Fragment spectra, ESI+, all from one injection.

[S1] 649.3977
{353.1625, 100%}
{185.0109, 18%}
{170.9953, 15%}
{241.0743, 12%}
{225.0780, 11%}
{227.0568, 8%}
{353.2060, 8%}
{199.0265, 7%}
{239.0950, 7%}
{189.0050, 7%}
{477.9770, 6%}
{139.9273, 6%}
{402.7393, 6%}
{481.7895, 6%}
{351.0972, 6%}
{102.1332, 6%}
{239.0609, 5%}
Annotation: No annotation. RT = 614 s

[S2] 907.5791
{313.2733, 100%} <C19H37O3+>
{454.2921, 45%} <C21H45NO7P+>
{436.2819, 25%} <C21H43NO6P+>
{393.2395, 7%}
{282.2791, 7%} <C18H36NO+>
{155.0099, 3%}
Annotation: Ion formula C42H89N2O14P2+; adduct and structure open. Likely class: Glycerophospholipids. RT = 615 s

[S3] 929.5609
{433.2320, 100%}
{476.2737, 94%} <C21H44NNaO7P+>
{415.2211, 22%}
{313.2731, 15%}
{195.0020, 3%}
{353.2658, 2%}
{120.9653, 2%}
Annotation: Ion formula C42H88N2NaO14P2+; adduct and structure open. Likely class: Glycerophospholipids. RT = 616 s

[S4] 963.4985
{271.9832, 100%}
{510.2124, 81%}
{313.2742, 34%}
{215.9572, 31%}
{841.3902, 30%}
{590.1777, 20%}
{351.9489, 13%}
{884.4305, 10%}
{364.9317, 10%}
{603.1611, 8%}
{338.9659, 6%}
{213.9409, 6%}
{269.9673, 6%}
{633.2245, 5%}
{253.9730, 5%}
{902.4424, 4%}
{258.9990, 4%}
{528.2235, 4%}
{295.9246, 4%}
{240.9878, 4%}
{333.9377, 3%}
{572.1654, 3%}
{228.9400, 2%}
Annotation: No annotation. RT = 616 s

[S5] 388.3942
{91.0538, 100%} <C7H7+>
{388.3939, 95%} <precursor>
{296.3314, 34%} <C20H42N+>
{220.2064, 13%} <C15H26N+>
{89.0594, 8%}
{90.9760, 3%}
{192.1760, 3%}
{154.0284, 3%}
{250.3077, 2%}
{188.9159, 2%}
{199.1262, 2%}
Annotation: [M]+ of C27H50N: N-Benzyldimethylstearyl ammonium, CCCCCCCCCCCCCCCCCC[N+](C)(C)Cc1ccccc1, or an isomer much like it. Likely class: Benzene and substituted derivatives. RT = 618 s.
Ranked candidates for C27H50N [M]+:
N-Benzyldimethylstearyl ammonium, CCCCCCCCCCCCCCCCCC[N+](C)(C)Cc1ccccc1 93%
other 7%

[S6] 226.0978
{120.0555, 100%} <C6H6N3+>
{107.0490, 87%} <C7H7O+>
{79.0540, 59%} <C6H7+>
{226.0981, 24%} <precursor>
{95.0489, 13%} <C6H7O+>
{134.0964, 9%}
{183.0678, 6%}
{77.0385, 5%} <C6H5+ phenyl>
{170.0962, 5%} <C12H12N+>
{83.0854, 5%}
{155.0728, 4%}
{57.0698, 4%}
{99.0441, 3%}
{125.0597, 3%}
{92.0495, 3%} <C6H6N+>
{89.8707, 3%}
Annotation: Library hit: Drometrizole; C13H11N3O; [M+H]+; Cc1ccc(O)c(-n2nc3ccccc3n2)c1. RT = 619 s

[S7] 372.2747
{130.0499, 100%} <C5H8NO3+>
{148.0604, 87%} <C5H10NO4+>
{84.0442, 73%} <C4H6NO+>
{102.0548, 28%} <C4H8NO2+>
{95.0854, 10%} <C7H11+>
{81.0697, 7%} <C6H9+>
{69.0697, 5%} <C5H9+>
{89.0595, 5%}
{109.1009, 4%} <C8H13+>
{73.0282, 3%}
{97.1011, 3%}
{83.0855, 2%}
{71.0852, 2%}
Annotation: C20H38NO5+; most likely C20H37NO5 as [M+H]+. No structure assigned. Likely class: Carboxylic acids and derivatives. RT = 620 s.
Ranked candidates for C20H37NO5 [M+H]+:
2-(pentadecanoylamino)pentanedioic acid, CCCCCCCCCCCCCCC(=O)NC(CCC(=O)O)C(=O)O (in silico) 10%
other 90%

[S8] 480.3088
{339.2901, 100%} <C21H39O3+>
{89.0595, 17%} <C4H9O2+>
{308.2960, 12%}
{109.1015, 8%} <C8H13+>
{81.0697, 8%} <C6H9+>
{133.0858, 8%} <C6H13O3+>
{83.0855, 7%} <C6H11+>
{95.0858, 7%} <C7H11+>
{121.1012, 6%} <C9H13+>
{239.1489, 6%}
{97.1010, 6%} <C7H13+>
{69.0697, 6%} <C5H9+>
{101.0201, 5%}
{96.0005, 4%}
Annotation: [M+H]+ of LPE 18:1, C23H46NO7P (rule-based lipid annotation). The chain is known only by its carbons and double bonds. RT = 620 s

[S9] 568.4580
{368.3519, 100%} <C23H46NO2+>
{123.1163, 30%} <C9H15+>
{311.2947, 29%} <C20H39O2+>
{568.4578, 22%} <precursor>
{102.0909, 15%} <C5H12NO+>
{273.9787, 9%}
{81.0695, 9%} <C6H9+>
{274.9798, 5%}
{217.9525, 4%}
{394.3683, 4%} <C25H48NO2+>
{84.0804, 3%}
{328.3205, 3%}
{89.0592, 3%}
{527.2259, 3%}
{213.9564, 3%}
{327.2899, 3%}
{269.9818, 2%}
Annotation: C33H62NO6+; most likely C33H61NO6 as [M+H]+. No structure assigned. Likely class: Fatty Acyls. RT = 621 s.
Ranked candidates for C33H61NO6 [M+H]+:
CCCCCCCCCCCCCCCCCC(=O)OCCN1C(C)(C)CC(OC(=O)CCC(=O)O)CC1(C)C (in silico) 22%
other 78%

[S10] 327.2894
{95.0851, 100%} <C7H11+>
{81.0695, 76%} <C6H9+>
{71.0852, 67%} <C5H11+>
{327.2895, 53%} <precursor>
{109.1008, 50%} <C8H13+>
{67.0539, 49%} <C5H7+>
{83.0852, 43%} <C6H11+>
{69.0695, 42%} <C5H9+>
{97.1007, 33%} <C7H13+>
{85.1008, 31%} <C6H13+>
{89.0593, 27%}
{123.1164, 22%} <C9H15+>
{111.1165, 8%} <C8H15+>
{103.0749, 8%} <C5H11O2+>
{137.1322, 6%} <C10H17+>
{271.2641, 6%}
{133.0855, 4%}
{71.0488, 3%}
{93.0697, 3%}
{135.1165, 3%}
{121.1009, 3%}
{139.1117, 3%}
{79.0536, 3%}
{85.0645, 3%}
{117.0903, 2%}
{151.1485, 2%}
{87.0437, 2%}
{97.0644, 2%}
Annotation: Ion formula C20H39O3+; adduct and structure open. RT = 622 s

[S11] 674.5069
{89.0596, 100%} <C4H9O2+>
{133.0859, 64%} <C6H13O3+>
{503.3066, 21%} <C22H47O12+>
{177.1124, 14%} <C8H17O4+>
{87.0439, 10%} <C4H7O2+>
{221.1388, 3%}
{459.2807, 3%}
{674.5044, 3%} <precursor>
{131.0703, 3%}
{309.1916, 3%}
{283.1757, 2%}
Annotation: C33H72NO12+; most likely C33H68O12 as [M+NH4]+. No structure assigned. Likely class: Organooxygen compounds. RT = 626 s.
Ranked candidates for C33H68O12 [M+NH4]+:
CCCCCCCCCCCOCCOCCOCCOCCOCCOCCOCCOCCOCCOCCOCCO 26%
CCCCCCCCCC(C)OCCOCCOCCOCCOCCOCCOCCOCCOCCOCCOCCO (in silico) 4%
other 70%

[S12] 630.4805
{89.0596, 100%} <C4H9O2+>
{133.0859, 62%} <C6H13O3+>
{459.2798, 24%} <C20H43O11+>
{177.1124, 13%} <C8H17O4+>
{87.0440, 8%} <C4H7O2+>
{221.1387, 3%}
{415.2538, 3%}
{131.0703, 3%}
{371.2268, 2%}
{283.1758, 2%}
{630.4783, 2%} <precursor>
Annotation: C31H68NO11+; most likely C31H64O11 as [M+NH4]+. No structure assigned. Likely class: Organooxygen compounds. RT = 627 s.
Ranked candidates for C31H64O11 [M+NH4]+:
CCCCCCCCCCCOCCOCCOCCOCCOCCOCCOCCOCCOCCOCCO 13%
CCCCCCCCCC(C)OCCOCCOCCOCCOCCOCCOCCOCCOCCOCCO (in silico) 3%
other 84%

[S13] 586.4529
{89.0596, 100%} <C4H9O2+>
{133.0859, 63%} <C6H13O3+>
{415.2542, 29%} <C18H39O10+>
{177.1124, 13%} <C8H17O4+>
{87.0440, 6%} <C4H7O2+>
{371.2279, 4%} <C16H35O9+>
{221.1386, 4%}
{327.2017, 3%}
{283.1759, 2%}
{131.0703, 2%}
Annotation: C29H64NO10+; most likely C29H60O10 as [M+NH4]+. No structure assigned. Likely class: Organooxygen compounds. RT = 627 s.
Ranked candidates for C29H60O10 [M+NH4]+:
CCCCCCCCCCCOCCOCCOCCOCCOCCOCCOCCOCCOCCO 17%
CCCCCCCCCC(C)OCCOCCOCCOCCOCCOCCOCCOCCOCCO (in silico) 5%
other 78%

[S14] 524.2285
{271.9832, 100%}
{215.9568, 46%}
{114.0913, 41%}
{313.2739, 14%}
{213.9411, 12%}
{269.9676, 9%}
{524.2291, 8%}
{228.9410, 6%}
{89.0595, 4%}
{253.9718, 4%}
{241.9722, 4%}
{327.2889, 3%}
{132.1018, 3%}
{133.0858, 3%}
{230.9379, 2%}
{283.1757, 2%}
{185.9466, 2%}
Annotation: No annotation. RT = 628 s

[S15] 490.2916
{447.2479, 100%} <C20H41NaO7P+>
{327.2894, 68%} <C20H39O3+>
{195.0028, 25%} <C3H9NaO6P+>
{120.9661, 24%}
{429.2379, 24%} <C20H39NaO6P+>
{490.2902, 23%} <precursor>
{145.9977, 9%} <C2H6NNaO3P+>
{164.0083, 9%} <C2H8NNaO4P+>
{176.9925, 8%} <C3H7NaO5P+>
{367.2816, 7%} <C20H40NaO4+>
{95.0854, 3%}
{81.0697, 2%}
{109.1012, 2%}
Annotation: Ion formula C22H46NNaO7P+; adduct and structure open. Likely class: Glycerophospholipids. RT = 629 s

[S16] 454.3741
{89.0593, 100%} <C4H9O2+>
{133.0857, 51%} <C6H13O3+>
{283.1756, 46%} <C12H27O7+>
{177.1121, 12%} <C8H17O4+>
{313.2740, 8%}
{239.1489, 7%} <C10H23O6+>
{195.1224, 5%} <C8H19O5+>
{87.0435, 2%}
Annotation: C23H52NO7+; most likely C23H48O7 as [M+NH4]+. No structure assigned. Likely class: Organooxygen compounds. RT = 630 s.
Ranked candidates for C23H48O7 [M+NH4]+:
CCCCCCCCCCCOCCOCCOCCOCCOCCOCCO 13%
CCCCCCCCCC(C)OCCOCCOCCOCCOCCOCCO (in silico) 11%
CCCCCCC(CCCC)OCCOCCOCCOCCOCCOCCO 3%
CCCCCCCCC(CC)OCCOCCOCCOCCOCCOCCO (in silico) 3%
other 70%

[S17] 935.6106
{327.2891, 100%} <C20H39O3+>
{468.3081, 48%} <C22H47NO7P+>
{450.2978, 25%} <C22H45NO6P+>
{407.2555, 7%} <C20H40O6P+>
{296.2953, 6%} <C19H38NO+>
{155.0102, 3%}
Annotation: Ion formula C44H93N2O14P2+; adduct and structure open. Likely class: Glycerophospholipids. RT = 630 s

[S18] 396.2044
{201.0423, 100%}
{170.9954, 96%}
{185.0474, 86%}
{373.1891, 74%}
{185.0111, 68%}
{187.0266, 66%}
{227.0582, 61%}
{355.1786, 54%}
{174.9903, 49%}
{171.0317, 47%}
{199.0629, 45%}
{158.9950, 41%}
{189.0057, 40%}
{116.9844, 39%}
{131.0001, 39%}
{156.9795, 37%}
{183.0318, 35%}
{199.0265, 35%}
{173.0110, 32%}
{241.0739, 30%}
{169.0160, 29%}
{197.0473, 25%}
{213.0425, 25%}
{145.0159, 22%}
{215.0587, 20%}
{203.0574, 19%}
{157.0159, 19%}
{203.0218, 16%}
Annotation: No confident match or formula. RT = 633 s

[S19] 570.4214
{89.0596, 100%} <C4H9O2+>
{133.0858, 63%} <C6H13O3+>
{371.2269, 39%} <C16H35O9+>
{177.1122, 14%} <C8H17O4+>
{103.0389, 13%} <C4H7O3+>
{87.0439, 8%} <C4H7O2+>
{283.1753, 4%} <C12H27O7+>
{385.2066, 4%} <C16H33O10+>
{327.2010, 4%} <C14H31O8+>
{221.1384, 3%}
{131.0703, 3%}
Annotation: C28H60NO10+; most likely C28H56O10 as [M+NH4]+. No structure assigned. RT = 644 s

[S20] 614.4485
{89.0595, 100%} <C4H9O2+>
{133.0858, 65%} <C6H13O3+>
{415.2532, 32%} <C18H39O10+>
{177.1121, 15%} <C8H17O4+>
{103.0388, 14%} <C4H7O3+>
{87.0439, 10%} <C4H7O2+>
{221.1384, 4%}
{429.2325, 4%}
{131.0702, 3%}
{327.2010, 3%}
{371.2267, 3%}
{283.1754, 2%}
{175.0966, 2%}
Annotation: C30H64NO11+; most likely C30H60O11 as [M+NH4]+. No structure assigned. Likely class: Carboxylic acids and derivatives. RT = 645 s.
Ranked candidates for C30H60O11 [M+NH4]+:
CCCCCCCCCCCOCCOCCOCCOCCOCCOCCOCCOCCOCCC(=O)O (in silico) 11%
CCCCCCCCCCCC(=O)OCCOCCOCCOCCOCCOCCOCCOCCOCCO 6%
CCCCCCCCCCCOCCOCCOCCOCCOCCOCCOCCOCCOCC(=O)OC (in silico) 6%
other 77%

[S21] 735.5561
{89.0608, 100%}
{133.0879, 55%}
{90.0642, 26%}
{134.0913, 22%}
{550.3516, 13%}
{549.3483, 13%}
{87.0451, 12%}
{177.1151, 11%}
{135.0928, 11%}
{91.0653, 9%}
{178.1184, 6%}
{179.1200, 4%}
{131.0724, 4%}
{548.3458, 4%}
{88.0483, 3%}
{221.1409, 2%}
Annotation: Unassigned. RT = 645 s

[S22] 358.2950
{120.0656, 100%} <C4H10NO3+>
{103.0389, 26%}
{102.0548, 12%} <C4H8NO2+>
{74.0599, 9%} <C3H8NO+>
{317.2078, 7%}
{62.9816, 6%}
{95.0855, 6%} <C7H11+>
{81.0696, 3%} <C6H9+>
{109.1015, 3%} <C8H13+>
{67.0540, 3%} <C5H7+>
{71.0855, 3%} <C5H11+>
{84.0441, 2%} <C4H6NO+>
Annotation: Level 3: C20H39NO4 | [M+H]+ | Thr-C16:0 or isomer | CCCCCCCCCCCCCCCC(=O)NC(C(=O)O)C(C)O Ambiguous: CCCCCCCCCCCCCCCC(=O)NC(CCO)C(=O)O fits too. RT = 648 s

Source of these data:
Source: Amycolatopsis japonicum
Acquired on: Orbitrap ID-X
Study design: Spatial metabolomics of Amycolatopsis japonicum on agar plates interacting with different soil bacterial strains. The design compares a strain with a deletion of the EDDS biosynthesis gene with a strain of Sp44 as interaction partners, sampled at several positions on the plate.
Preparation in this study: Agar plate cultures sampled spatially; non-targeted LC-MS/MS on Orbitrap ID-X.
Setting: agar plate
Genotype: EDDS gene deletion mutant
Project: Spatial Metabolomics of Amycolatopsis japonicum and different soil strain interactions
